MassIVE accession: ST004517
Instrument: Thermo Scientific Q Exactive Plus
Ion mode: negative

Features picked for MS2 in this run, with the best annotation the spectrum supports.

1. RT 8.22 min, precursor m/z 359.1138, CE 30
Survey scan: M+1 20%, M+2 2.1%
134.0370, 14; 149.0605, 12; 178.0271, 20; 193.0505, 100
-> C19H19O7-; most likely C19H20O7 as [M-H]-. No structure assigned. (p = 0.93).
Peaks:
- 134.0370 C8H6O2-•
- 149.0605 C9H9O2-
- 178.0271 C9H6O4-•
- 193.0505 C10H9O4-

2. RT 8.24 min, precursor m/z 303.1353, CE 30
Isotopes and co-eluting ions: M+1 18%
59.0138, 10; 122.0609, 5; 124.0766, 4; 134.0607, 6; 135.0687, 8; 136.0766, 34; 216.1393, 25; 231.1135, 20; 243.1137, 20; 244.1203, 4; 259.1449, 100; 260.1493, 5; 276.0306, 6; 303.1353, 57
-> The ion is C16H19N2O4-. (p = 0.99).
Peaks:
- 59.0138 C2H3O2-
- 122.0609 C7H8NO-
- 124.0766 C7H10NO-
- 134.0607 C8H8NO-
- 136.0766 C8H10NO-
- 216.1393 C14H18NO-
- 231.1135 C13H15N2O2-
- 243.1137 C14H15N2O2-
- 259.1449 C15H19N2O2-
- 303.1353 C16H19N2O4- (precursor)

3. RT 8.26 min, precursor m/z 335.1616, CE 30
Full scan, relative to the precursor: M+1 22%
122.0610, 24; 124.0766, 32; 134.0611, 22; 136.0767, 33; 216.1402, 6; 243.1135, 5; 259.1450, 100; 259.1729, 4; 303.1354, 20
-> Best ion formula, uncertain: C17H23N2O5-. (p = 0.84).
Peaks:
- 122.0610 C7H8NO-
- 124.0766 C7H10NO-
- 134.0611 C8H8NO-
- 136.0767 C8H10NO-
- 216.1402 C14H18NO-
- 243.1135 C14H15N2O2-
- 259.1450 C15H19N2O2-
- 303.1354 C16H19N2O4-

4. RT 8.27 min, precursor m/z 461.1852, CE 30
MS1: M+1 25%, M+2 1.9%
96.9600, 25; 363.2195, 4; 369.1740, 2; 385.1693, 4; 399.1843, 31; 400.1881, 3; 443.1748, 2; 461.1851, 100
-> C21H33O9S-; most likely C21H34O9S as [M-H]-. No structure assigned. (p = 0.94).
Peaks:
- 96.9600 HO4S-
- 369.1740 C19H29O5S-
- 385.1693 C19H29O6S-
- 399.1843 C20H31O6S-
- 443.1748 C21H31O8S-
- 461.1851 C21H33O9S- (precursor)

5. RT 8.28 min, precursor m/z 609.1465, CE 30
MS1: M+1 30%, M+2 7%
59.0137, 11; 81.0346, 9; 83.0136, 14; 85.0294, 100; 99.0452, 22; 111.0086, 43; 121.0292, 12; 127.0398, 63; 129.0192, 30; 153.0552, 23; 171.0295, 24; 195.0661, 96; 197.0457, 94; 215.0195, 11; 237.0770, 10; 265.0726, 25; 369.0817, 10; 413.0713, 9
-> C27H29O16-; most likely C27H30O16 as [M-H]-. No structure assigned. (p = 0.99).
Peaks:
- 59.0137 C2H3O2-
- 81.0346 C5H5O-
- 83.0136 C4H3O2-
- 85.0294 C4H5O2-
- 99.0452 C5H7O2-
- 111.0086 C5H3O3-
- 121.0292 C7H5O2-
- 127.0398 C6H7O3-
- 129.0192 C5H5O4-
- 153.0552 C8H9O3-
- 171.0295 C7H7O5-
- 195.0661 C10H11O4-
- 197.0457 C9H9O5-
- 215.0195 C8H7O7-
- 237.0770 C12H13O5-
- 265.0726 C13H13O6-
- 369.0817 C16H17O10-
- 413.0713 C17H17O12-

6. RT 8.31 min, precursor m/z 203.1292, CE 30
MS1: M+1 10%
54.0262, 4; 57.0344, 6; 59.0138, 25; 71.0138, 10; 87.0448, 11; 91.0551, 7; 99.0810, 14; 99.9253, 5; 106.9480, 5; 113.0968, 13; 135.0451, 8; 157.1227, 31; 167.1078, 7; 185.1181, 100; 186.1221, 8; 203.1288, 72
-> The ion is C10H19O4-. (p = 1.00).
Peaks:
- 57.0344 C3H5O-
- 59.0138 C2H3O2-
- 71.0138 C3H3O2-
- 87.0448 C4H7O2-
- 91.0551 C7H7-
- 99.0810 C6H11O-
- 113.0968 C7H13O-
- 157.1227 C9H17O2-
- 167.1078 C10H15O2-
- 185.1181 C10H17O3-
- 203.1288 C10H19O4- (precursor)

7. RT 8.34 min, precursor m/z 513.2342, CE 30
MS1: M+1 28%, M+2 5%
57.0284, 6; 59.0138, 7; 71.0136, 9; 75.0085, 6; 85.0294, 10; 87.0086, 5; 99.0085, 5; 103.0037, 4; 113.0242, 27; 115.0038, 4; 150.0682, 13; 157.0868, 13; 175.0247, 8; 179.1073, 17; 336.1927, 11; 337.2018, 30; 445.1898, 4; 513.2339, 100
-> The ion is C25H37O11-. (p = 0.98).
Peaks:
- 59.0138 C2H3O2-
- 71.0136 C3H3O2-
- 75.0085 C2H3O3-
- 85.0294 C4H5O2-
- 87.0086 C3H3O3-
- 99.0085 C4H3O3-
- 103.0037 C3H3O4-
- 113.0242 C5H5O3-
- 115.0038 C4H3O4-
- 150.0682 C9H10O2-•
- 157.0868 C8H13O3-
- 175.0247 C6H7O6-
- 179.1073 C11H15O2-
- 337.2018 C19H29O5-
- 513.2339 C25H37O11- (precursor)

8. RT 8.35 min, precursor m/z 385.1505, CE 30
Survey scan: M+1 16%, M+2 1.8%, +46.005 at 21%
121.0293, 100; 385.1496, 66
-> C18H25O9-; most likely C18H26O9 as [M-H]-. No structure assigned. Likely class: Benzene and substituted derivatives. (p = 0.96).
Candidates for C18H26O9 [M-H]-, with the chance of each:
- O=C(O)c1ccc(C(=O)OCCOCCOCCOCCOCCO)cc1 (in silico): 11%
- O=C(O)c1ccccc1C(=O)OCCOCCOCCOCCOCCO (in silico): 7%
- O=C(OCCOCCO)c1ccccc1C(=O)OCCOCCOCCO: 3%
- other: 79%
Peaks:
- 121.0293 C7H5O2-
- 385.1496 C18H25O9- (precursor)

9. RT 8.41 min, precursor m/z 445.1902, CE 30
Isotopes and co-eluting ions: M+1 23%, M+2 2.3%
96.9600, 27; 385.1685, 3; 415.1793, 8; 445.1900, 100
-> The ion is C21H33O8S-. (p = 0.96).
Peaks:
- 96.9600 HO4S-
- 385.1685 C19H29O6S-
- 415.1793 C20H31O7S-
- 445.1900 C21H33O8S- (precursor)

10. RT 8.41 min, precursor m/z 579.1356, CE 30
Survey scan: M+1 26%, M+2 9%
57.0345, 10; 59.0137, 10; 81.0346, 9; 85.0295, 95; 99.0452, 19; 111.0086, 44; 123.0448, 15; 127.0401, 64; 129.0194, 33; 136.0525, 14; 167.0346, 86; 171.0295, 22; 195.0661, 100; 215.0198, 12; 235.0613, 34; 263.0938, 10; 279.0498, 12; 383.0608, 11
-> C26H27O15-; most likely C26H28O15 as [M-H]-. No structure assigned. (p = 0.99).
Peaks:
- 57.0345 C3H5O-
- 59.0137 C2H3O2-
- 81.0346 C5H5O-
- 85.0295 C4H5O2-
- 99.0452 C5H7O2-
- 111.0086 C5H3O3-
- 123.0448 C7H7O2-
- 127.0401 C6H7O3-
- 129.0194 C5H5O4-
- 136.0525 C8H8O2-•
- 167.0346 C8H7O4-
- 171.0295 C7H7O5-
- 195.0661 C10H11O4-
- 215.0198 C8H7O7-
- 235.0613 C12H11O5-
- 279.0498 C13H11O7-
- 383.0608 C16H15O11-

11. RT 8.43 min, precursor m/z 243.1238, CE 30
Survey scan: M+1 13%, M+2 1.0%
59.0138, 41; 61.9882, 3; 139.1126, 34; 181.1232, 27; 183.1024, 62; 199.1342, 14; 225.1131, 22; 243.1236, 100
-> The ion is C12H19O5-. (p = 1.00).
Peaks:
- 59.0138 C2H3O2-
- 139.1126 C9H15O-
- 181.1232 C11H17O2-
- 183.1024 C10H15O3-
- 199.1342 C11H19O3-
- 225.1131 C12H17O4-
- 243.1236 C12H19O5- (precursor)

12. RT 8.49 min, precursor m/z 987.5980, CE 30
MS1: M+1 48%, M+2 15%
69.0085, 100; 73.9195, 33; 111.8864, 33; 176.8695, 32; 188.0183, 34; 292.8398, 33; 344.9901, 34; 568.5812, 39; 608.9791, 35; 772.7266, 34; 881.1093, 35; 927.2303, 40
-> No confident match or formula.

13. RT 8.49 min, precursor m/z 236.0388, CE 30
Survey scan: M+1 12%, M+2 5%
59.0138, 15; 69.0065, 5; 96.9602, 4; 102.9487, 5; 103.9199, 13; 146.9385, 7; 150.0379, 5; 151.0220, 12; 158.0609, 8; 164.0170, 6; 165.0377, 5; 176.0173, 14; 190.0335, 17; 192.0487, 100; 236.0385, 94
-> The ion is C11H10NO3S-. (p = 0.99).
Peaks:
- 59.0138 C2H3O2-
- 150.0379 C8H8NS-
- 151.0220 C8H7OS-
- 158.0609 C10H8NO-
- 164.0170 C8H6NOS-
- 165.0377 C9H9OS-
- 176.0173 C9H6NOS-
- 190.0335 C10H8NOS-
- 192.0487 C10H10NOS-
- 236.0385 C11H10NO3S- (precursor)

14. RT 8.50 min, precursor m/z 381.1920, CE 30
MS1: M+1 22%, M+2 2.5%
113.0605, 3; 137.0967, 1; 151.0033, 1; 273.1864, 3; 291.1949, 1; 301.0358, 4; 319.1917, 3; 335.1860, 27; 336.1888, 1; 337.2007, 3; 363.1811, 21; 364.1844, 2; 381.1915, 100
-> The ion is C20H29O7-. (p = 1.00).
Peaks:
- 113.0605 C6H9O2-
- 137.0967 C9H13O-
- 273.1864 C18H25O2-
- 319.1917 C19H27O4-
- 335.1860 C19H27O5-
- 337.2007 C19H29O5-
- 363.1811 C20H27O6-
- 381.1915 C20H29O7- (precursor)

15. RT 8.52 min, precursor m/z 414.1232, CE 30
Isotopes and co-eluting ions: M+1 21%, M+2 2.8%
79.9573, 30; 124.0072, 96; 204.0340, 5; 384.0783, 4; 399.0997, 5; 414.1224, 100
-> C18H24NO8S-; most likely C18H25NO8S as [M-H]-. No structure assigned. (p = 0.95).
Peaks:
- 124.0072 C2H6NO3S-
- 204.0340 C7H10NO4S-
- 414.1224 C18H24NO8S- (precursor)

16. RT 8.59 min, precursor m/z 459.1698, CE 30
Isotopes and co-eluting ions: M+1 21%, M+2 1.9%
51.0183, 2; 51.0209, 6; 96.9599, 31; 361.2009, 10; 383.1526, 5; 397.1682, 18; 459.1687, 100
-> Best ion formula, uncertain: C21H31O9S-. (p = 0.88).
Peaks:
- 96.9599 HO4S-
- 361.2009 C21H29O5-
- 383.1526 C19H27O6S-
- 397.1682 C20H29O6S-
- 459.1687 C21H31O9S- (precursor)

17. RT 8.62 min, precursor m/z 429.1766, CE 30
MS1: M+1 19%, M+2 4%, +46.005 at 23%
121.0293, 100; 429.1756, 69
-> C20H29O10-; most likely C20H30O10 as [M-H]-. No structure assigned. (p = 0.97).
Candidates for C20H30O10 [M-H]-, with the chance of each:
- O=C(O)c1ccc(C(=O)OCCOCCOCCOCCOCCOCCO)cc1 (in silico): 15%
- O=C(O)c1cccc(C(=O)OCCOCCOCCOCCOCCOCCO)c1 (in silico): 3%
- other: 82%
Peaks:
- 121.0293 C7H5O2-
- 429.1756 C20H29O10- (precursor)

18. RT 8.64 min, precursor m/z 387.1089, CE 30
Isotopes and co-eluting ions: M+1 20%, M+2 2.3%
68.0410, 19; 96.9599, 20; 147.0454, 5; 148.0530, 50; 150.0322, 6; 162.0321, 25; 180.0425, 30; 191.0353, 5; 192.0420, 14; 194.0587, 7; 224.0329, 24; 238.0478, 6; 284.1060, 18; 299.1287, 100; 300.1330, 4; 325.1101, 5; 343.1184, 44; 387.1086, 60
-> C20H19O8-; most likely C20H20O8 as [M-H]-. No structure assigned. (p = 0.98).
Peaks:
- 147.0454 C9H7O2-
- 148.0530 C9H8O2-•
- 162.0321 C9H6O3-•
- 180.0425 C9H8O4-•
- 191.0353 C10H7O4-
- 192.0420 C10H8O4-•
- 224.0329 C10H8O6-•
- 284.1060 C17H16O4-•
- 299.1287 C18H19O4-
- 343.1184 C19H19O6-
- 387.1086 C20H19O8- (precursor)

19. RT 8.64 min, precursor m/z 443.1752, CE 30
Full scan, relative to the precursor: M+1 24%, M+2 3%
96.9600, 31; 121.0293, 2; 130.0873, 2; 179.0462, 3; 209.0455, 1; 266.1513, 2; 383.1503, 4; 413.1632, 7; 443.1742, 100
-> The ion is C21H31O8S-. (p = 0.97).
Peaks:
- 96.9600 HO4S-
- 121.0293 C7H5O2-
- 209.0455 C10H9O5-
- 413.1632 C20H29O7S-
- 443.1742 C21H31O8S- (precursor)

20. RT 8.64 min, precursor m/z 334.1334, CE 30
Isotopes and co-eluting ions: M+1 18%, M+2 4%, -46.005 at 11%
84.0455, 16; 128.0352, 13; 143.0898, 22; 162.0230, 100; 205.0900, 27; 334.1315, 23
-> The ion is C14H24NO6S-. (p = 0.99).
Peaks:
- 84.0455 C4H6NO-
- 128.0352 C5H6NO3-
- 143.0898 C8H15S-
- 162.0230 C5H8NO3S-
- 205.0900 C9H17O3S-
- 334.1315 C14H24NO6S- (precursor)

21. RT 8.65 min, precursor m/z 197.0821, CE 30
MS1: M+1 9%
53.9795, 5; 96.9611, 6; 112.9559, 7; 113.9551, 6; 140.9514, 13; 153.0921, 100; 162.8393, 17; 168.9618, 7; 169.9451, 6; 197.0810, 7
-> C10H13O4-; most likely C10H14O4 as [M-H]-. No structure assigned. (p = 0.97).
Candidates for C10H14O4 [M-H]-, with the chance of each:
- Camphanic acid, CC12CCC(C(=O)O)(OC1=O)C2(C)C: 6%
- other: 94%
Peaks:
- 153.0921 C9H13O2-
- 197.0810 C10H13O4- (precursor)

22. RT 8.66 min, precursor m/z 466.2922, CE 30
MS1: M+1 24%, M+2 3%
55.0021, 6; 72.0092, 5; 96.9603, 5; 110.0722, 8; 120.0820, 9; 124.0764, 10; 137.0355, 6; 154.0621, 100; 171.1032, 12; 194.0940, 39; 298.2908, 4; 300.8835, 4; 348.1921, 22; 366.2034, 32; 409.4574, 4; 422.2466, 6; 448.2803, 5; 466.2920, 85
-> Best ion formula, uncertain: C24H40N3O6-. (p = 0.51).
Peaks:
- 72.0092 C2H2NO2-
- 110.0722 C5H8N3-
- 120.0820 C8H10N-
- 124.0764 C7H10NO-
- 137.0355 C6H5N2O2-
- 154.0621 C6H8N3O2-
- 171.1032 C9H15O3-
- 194.0940 C9H12N3O2-
- 348.1921 C18H26N3O4-
- 366.2034 C18H28N3O5-
- 448.2803 C24H38N3O5-
- 466.2920 C24H40N3O6- (precursor)

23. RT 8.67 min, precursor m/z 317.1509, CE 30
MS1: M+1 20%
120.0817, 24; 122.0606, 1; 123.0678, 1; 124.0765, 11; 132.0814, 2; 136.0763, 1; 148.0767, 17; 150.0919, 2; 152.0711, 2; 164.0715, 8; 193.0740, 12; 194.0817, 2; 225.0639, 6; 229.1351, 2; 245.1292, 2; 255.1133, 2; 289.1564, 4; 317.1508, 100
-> C17H21N2O4-; most likely C17H22N2O4 as [M-H]-. No structure assigned. (p = 0.74).
Peaks:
- 120.0817 C8H10N-
- 122.0606 C7H8NO-
- 124.0765 C7H10NO-
- 132.0814 C9H10N-
- 136.0763 C8H10NO-
- 148.0767 C9H10NO-
- 150.0919 C9H12NO-
- 152.0711 C8H10NO2-
- 164.0715 C9H10NO2-
- 193.0740 C10H11NO3-•
- 194.0817 C10H12NO3-
- 229.1351 C14H17N2O-
- 245.1292 C14H17N2O2-
- 255.1133 C15H15N2O2-
- 289.1564 C16H21N2O3-
- 317.1508 C17H21N2O4- (precursor)

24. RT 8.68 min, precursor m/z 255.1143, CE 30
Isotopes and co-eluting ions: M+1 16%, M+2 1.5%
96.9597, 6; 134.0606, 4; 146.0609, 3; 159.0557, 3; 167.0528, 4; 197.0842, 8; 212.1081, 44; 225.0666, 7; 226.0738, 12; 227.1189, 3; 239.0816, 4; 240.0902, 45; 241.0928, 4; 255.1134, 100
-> C15H15N2O2-; most likely C15H16N2O2 as [M-H]-. No structure assigned. (p = 0.97).
Peaks:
- 134.0606 C8H8NO-
- 146.0609 C9H8NO-
- 159.0557 C9H7N2O-
- 197.0842 C13H11NO-•
- 212.1081 C14H14NO-
- 225.0666 C13H9N2O2-
- 226.0738 C13H10N2O2-•
- 227.1189 C14H15N2O-
- 239.0816 C14H11N2O2-
- 240.0902 C14H12N2O2-•
- 255.1134 C15H15N2O2- (precursor)

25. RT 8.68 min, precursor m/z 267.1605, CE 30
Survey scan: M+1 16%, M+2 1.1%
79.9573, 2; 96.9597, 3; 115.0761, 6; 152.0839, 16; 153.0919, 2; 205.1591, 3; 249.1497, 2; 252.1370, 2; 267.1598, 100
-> C15H23O4-; most likely C15H24O4 as [M-H]-. No structure assigned. (p = 0.99).
Candidates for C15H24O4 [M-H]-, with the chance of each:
- CC1=CC(=O)CC(C)(C)C1(O)CCC(C)CC(=O)O: 43%
- other: 57%
Peaks:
- 115.0761 C6H11O2-
- 152.0839 C9H12O2-•
- 153.0919 C9H13O2-
- 205.1591 C14H21O-
- 249.1497 C15H21O3-
- 252.1370 C14H20O4-•
- 267.1598 C15H23O4- (precursor)

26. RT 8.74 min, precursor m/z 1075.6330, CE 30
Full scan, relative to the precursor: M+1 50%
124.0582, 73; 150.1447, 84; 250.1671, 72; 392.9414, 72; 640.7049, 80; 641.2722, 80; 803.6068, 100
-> Unassigned.

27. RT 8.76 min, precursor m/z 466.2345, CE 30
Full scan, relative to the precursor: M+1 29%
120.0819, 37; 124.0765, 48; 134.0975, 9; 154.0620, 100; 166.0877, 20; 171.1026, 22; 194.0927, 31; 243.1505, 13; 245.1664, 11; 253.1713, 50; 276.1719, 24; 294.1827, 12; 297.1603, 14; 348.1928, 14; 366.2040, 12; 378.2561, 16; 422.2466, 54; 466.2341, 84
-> C26H32N3O5-; most likely C26H33N3O5 as [M-H]-. No structure assigned. (p = 0.94).
Peaks:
- 120.0819 C8H10N-
- 124.0765 C7H10NO-
- 134.0975 C9H12N-
- 154.0620 C6H8N3O2-
- 166.0877 C9H12NO2-
- 171.1026 C9H15O3-
- 194.0927 C9H12N3O2-
- 243.1505 C15H19N2O-
- 245.1664 C15H21N2O-
- 253.1713 C17H21N2-
- 276.1719 C15H22N3O2-
- 294.1827 C15H24N3O3-
- 297.1603 C18H21N2O2-
- 348.1928 C18H26N3O4-
- 366.2040 C18H28N3O5-
- 378.2561 C24H32N3O-
- 466.2341 C26H32N3O5- (precursor)

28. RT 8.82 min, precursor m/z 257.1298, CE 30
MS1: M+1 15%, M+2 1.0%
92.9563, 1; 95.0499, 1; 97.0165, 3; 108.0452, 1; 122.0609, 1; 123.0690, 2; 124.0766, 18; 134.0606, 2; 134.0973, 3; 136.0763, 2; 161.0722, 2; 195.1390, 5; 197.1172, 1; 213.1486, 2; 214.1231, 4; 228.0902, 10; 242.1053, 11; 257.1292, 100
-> C15H17N2O2-; most likely C15H18N2O2 as [M-H]-. No structure assigned. (p = 0.71).
Peaks:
- 95.0499 C6H7O-
- 97.0165 C4H3NO2-•
- 108.0452 C6H6NO-
- 122.0609 C7H8NO-
- 124.0766 C7H10NO-
- 134.0606 C8H8NO-
- 134.0973 C9H12N-
- 136.0763 C8H10NO-
- 161.0722 C9H9N2O-
- 214.1231 C14H16NO-
- 228.0902 C13H12N2O2-•
- 242.1053 C14H14N2O2-•
- 257.1292 C15H17N2O2- (precursor)

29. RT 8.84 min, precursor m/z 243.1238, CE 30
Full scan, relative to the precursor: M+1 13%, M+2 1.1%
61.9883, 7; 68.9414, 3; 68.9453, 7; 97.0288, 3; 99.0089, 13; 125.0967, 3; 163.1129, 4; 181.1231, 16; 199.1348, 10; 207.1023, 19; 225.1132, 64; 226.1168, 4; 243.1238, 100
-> Level 2: 4-Oxododecanedioic acid | C12H20O5 | [M-H]- | O=C(O)CCCCCCCC(=O)CCC(=O)O Lipid shorthand: FA 12:2;O3.
Peaks:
- 97.0288 C5H5O2-
- 99.0089 C4H3O3-
- 125.0967 C8H13O-
- 163.1129 C11H15O-
- 181.1231 C11H17O2-
- 199.1348 C11H19O3-
- 207.1023 C12H15O3-
- 225.1132 C12H17O4-
- 243.1238 C12H19O5- (precursor)
